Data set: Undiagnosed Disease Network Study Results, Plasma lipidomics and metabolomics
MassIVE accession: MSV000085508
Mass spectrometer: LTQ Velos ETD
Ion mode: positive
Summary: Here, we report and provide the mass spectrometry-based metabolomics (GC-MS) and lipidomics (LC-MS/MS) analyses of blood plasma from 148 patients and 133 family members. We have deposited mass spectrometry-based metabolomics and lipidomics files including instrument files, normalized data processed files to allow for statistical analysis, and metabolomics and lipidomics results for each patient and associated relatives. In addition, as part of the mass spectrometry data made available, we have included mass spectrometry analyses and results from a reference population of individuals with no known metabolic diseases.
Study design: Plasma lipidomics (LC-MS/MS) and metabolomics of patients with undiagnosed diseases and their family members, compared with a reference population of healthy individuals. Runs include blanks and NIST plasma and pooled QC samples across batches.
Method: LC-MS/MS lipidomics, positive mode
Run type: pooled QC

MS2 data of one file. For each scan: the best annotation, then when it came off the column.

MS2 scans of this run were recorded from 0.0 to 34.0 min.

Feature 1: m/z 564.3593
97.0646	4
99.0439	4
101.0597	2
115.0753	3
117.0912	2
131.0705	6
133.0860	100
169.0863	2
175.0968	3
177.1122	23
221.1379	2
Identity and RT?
C24H50O13, seen as [M+NH4]+; assigned to dodecaethylene glycol, OCCOCCOCCOCCOCCOCCOCCOCCOCCOCCOCCOCCO. Estimated probability 0.91. It comes off at 2.5 min.
Chance of each structure for C24H50O13 [M+NH4]+: dodecaethylene glycol, OCCOCCOCCOCCOCCOCCOCCOCCOCCOCCOCCOCCO 91%; something else 9%
Fragment ions: 177.1122: C8H17O4+ from *CCOCCOCCOCCO; 133.0860: C6H13O3+ from *CCOCCOCCO; 131.0705: C6H11O3+; 99.0439: C5H7O2+

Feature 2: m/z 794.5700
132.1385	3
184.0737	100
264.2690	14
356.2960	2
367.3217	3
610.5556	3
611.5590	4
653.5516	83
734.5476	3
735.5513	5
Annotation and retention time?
The ion is C45H81NO8P+. Likely class: Glycerophospholipids. Estimated probability 0.99. It comes off at 21.2 min.
Fragment ions: 653.5516: C43H73O4+; 611.5590: C38H75O5+; 264.2690: C18H34N+; 184.0737: C5H15NO4P+

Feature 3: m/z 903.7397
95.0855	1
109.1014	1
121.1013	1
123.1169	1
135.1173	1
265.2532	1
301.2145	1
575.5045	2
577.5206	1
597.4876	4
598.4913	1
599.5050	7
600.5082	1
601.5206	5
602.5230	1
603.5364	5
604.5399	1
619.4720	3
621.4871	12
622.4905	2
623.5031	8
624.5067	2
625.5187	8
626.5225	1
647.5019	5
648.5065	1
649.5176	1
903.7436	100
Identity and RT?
Ion C57H100NaO6+, likely [M+Na]+ of C57H100O6; structure open. Estimated probability 0.94. It comes off at 27.5 min.
Fragment ions: 903.7436: C57H100NaO6+ precursor; 647.5019: C41H68NaO4+; 619.4720: C39H64NaO4+; 603.5364: C39H71O4+; 601.5206: C39H69O4+; 599.5050: C39H67O4+; 577.5206: C37H69O4+; 301.2145: C18H30NaO2+; 265.2532: C18H33O+; 135.1173: C10H15+; 123.1169: C9H15+; 121.1013: C9H13+; 109.1014: C8H13+; 95.0855: C7H11+

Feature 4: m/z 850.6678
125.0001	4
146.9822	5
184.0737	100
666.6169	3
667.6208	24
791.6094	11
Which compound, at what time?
Lipid PC O-42:5 (C50H92NO7P, [M+H]+); chains and positions are not fixed. Estimated probability 0.95. It comes off at 23.9 min.
Fragment ions: 184.0737: C5H15NO4P+

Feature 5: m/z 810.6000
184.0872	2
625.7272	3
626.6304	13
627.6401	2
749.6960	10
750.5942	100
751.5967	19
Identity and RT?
The ion is C46H85NO8P+. Estimated probability 0.92. It comes off at 20.9 min.
Fragment ions: 750.5942: C45H83O6P+•

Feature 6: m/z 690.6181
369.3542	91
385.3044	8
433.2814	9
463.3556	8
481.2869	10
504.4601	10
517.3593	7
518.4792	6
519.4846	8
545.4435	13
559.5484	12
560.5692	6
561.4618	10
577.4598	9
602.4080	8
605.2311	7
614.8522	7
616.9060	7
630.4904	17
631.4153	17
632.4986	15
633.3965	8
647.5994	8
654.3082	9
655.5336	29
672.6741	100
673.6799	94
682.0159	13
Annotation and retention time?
CE 20:4, C47H76O2, [M+NH4]+; cholesteryl ester by its class-specific fragments. It comes off at 28.4 min.
Fragment ions: 463.3556: C32H47O2+

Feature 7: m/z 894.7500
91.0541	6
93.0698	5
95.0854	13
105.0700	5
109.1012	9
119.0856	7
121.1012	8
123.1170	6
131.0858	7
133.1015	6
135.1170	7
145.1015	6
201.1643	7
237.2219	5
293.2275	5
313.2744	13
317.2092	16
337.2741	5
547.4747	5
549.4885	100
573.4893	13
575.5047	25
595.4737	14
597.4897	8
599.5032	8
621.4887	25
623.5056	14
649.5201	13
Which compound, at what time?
[M+NH4]+ of TG 54:7, C57H96O6 (rule-based lipid annotation). It comes off at 26.9 min.
Fragment ions: 649.5201: C43H69O4+; 623.5056: C41H67O4+; 621.4887: C41H65O4+; 599.5032: C39H67O4+; 597.4897: C39H65O4+; 595.4737: C39H63O4+; 575.5047: C37H67O4+; 573.4893: C37H65O4+; 549.4885: C35H65O4+; 547.4747: C35H63O4+; 337.2741: C21H37O3+; 313.2744: C19H37O3+; 293.2275: C22H29+; 237.2219: C16H29O+; 201.1643: C15H21+; 145.1015: C11H13+; 135.1170: C10H15+; 133.1015: C10H13+; 131.0858: C10H11+; 123.1170: C9H15+; 121.1012: C9H13+; 119.0856: C9H11+; 109.1012: C8H13+; 105.0700: C8H9+; 95.0854: C7H11+; 93.0698: C7H9+; 91.0541: C7H7+

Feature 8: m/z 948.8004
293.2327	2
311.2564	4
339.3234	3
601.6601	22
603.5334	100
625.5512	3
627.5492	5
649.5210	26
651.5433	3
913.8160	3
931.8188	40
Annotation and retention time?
Level 3: TG 58:8 | C61H102O6 | [M+NH4]+. It comes off at 27.4 min.
Fragment ions: 649.5210: C43H69O4+; 627.5492: C45H71O+; 603.5334: C39H71O4+

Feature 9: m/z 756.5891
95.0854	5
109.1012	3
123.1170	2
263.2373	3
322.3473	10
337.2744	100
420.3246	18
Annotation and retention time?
The ion is C43H83NO7P+. Likely class: Glycerophospholipids. Estimated probability 1.00. It comes off at 23.3 min.
Fragment ions: 420.3246: C22H47NO4P+; 337.2744: C21H37O3+; 322.3473: C22H44N+; 95.0854: C7H11+

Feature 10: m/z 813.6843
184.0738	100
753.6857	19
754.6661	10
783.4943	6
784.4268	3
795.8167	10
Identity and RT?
Level 3: SM 42:2;O2 | C47H93N2O6P | [M+H]+. It comes off at 22.7 min.
Fragment ions: 184.0738: C5H15NO4P+

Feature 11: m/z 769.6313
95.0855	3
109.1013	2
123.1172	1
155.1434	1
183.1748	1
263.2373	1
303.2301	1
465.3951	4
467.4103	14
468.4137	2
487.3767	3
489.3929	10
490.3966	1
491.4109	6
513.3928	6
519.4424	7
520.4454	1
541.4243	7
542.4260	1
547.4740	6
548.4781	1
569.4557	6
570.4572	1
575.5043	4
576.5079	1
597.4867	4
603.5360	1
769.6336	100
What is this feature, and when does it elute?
Ion C47H86NaO6+, likely [M+Na]+ of C47H86O6; structure open. Likely class: Glycerolipids. Estimated probability 0.93. It comes off at 26.1 min.
Fragment ions: 769.6336: C47H86NaO6+ precursor; 597.4867: C37H66NaO4+; 569.4557: C35H62NaO4+; 547.4740: C35H63O4+; 541.4243: C33H58NaO4+; 519.4424: C33H59O4+; 513.3928: C31H54NaO4+; 491.4109: C31H55O4+; 467.4103: C29H55O4+; 465.3951: C29H53O4+; 303.2301: C18H32NaO2+; 263.2373: C18H31O+; 183.1748: C12H23O+; 155.1434: C10H19O+; 123.1172: C9H15+; 109.1013: C8H13+; 95.0855: C7H11+

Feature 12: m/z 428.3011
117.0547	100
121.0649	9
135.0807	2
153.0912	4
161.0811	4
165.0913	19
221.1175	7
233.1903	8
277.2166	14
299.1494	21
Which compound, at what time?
The ion is C23H42NO6+. Estimated probability 1.00. It comes off at 6.7 min.
Fragment ions: 299.1494: C15H23O6+; 277.2166: C18H29O2+; 233.1903: C16H25O+; 221.1175: C13H17O3+; 165.0913: C10H13O2+; 161.0811: C7H13O4+; 121.0649: C8H9O+; 117.0547: C5H9O3+
